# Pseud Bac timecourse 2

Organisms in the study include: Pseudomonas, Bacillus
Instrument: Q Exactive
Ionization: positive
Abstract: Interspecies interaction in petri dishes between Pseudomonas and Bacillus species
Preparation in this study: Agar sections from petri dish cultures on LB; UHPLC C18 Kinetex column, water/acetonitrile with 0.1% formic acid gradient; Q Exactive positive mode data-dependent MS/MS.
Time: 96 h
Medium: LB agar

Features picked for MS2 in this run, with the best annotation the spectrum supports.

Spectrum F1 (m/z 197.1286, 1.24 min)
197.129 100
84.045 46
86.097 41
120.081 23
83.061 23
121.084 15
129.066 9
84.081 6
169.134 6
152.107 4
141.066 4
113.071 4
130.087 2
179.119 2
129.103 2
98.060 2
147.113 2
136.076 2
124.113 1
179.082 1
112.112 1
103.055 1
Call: The ion is C10H17N2O2+.
Peak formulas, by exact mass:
197.129: C10H17N2O2+ (precursor)
179.119: C10H15N2O+ (H2O lost)
169.134: C9H17N2O+ (CO lost)
152.107: C9H14NO+ (CH3NO lost)
141.066: C6H9N2O2+ (C4H8 lost)
130.087: C6H12NO2+ (C4H5N lost)
129.103: C6H13N2O+ (C4H4O lost)
129.066: C5H9N2O2+ (C5H8 lost)
120.081: C8H10N+ (C2H7NO2 lost)
113.071: C5H9N2O+ (C5H8O lost)
86.097: C5H12N+ (C5H5NO2 lost)
84.081: C5H10N+ (C5H7NO2 lost)
84.045: C4H6NO+ (C6H11NO lost)
83.061: C4H7N2+ (C6H10O2 lost)

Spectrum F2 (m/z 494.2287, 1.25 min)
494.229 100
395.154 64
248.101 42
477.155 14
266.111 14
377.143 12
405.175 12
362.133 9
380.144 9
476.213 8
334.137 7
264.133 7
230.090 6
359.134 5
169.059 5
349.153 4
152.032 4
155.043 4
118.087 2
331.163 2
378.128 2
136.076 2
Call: No confident match or formula.

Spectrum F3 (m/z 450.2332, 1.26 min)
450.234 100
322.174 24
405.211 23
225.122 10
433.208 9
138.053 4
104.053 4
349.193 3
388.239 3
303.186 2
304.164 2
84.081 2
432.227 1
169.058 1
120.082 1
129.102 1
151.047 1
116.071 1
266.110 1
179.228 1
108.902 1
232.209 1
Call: C19H33N5NaO6+; most likely C19H33N5O6 as [M+Na]+. No structure assigned.
Structure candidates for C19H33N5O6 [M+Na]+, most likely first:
0.14 CC(C)CC(NC(=O)C(C)N)C(=O)N1CCCC1C(=O)NC(CCC(N)=O)C(=O)O (in silico)
0.05 CCC(C)C(NC(=O)C(C)N)C(=O)N1CCCC1C(=O)NC(CCC(N)=O)C(=O)O (in silico)
0.81 none of these
Peak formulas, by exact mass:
450.234: C19H33N5NaO6+ (precursor)
405.211: C18H30N4NaO5+ (CH3NO lost)
322.174: C14H25N3NaO4+ (C5H8N2O2 lost)
304.164: C14H23N3NaO3+ (C5H10N2O3 lost)
225.122: C9H18N2NaO3+
169.058: C5H10N2NaO3+
138.053: C5H9NNaO2+
129.102: C6H13N2O+
120.082: C8H10N+
84.081: C5H10N+
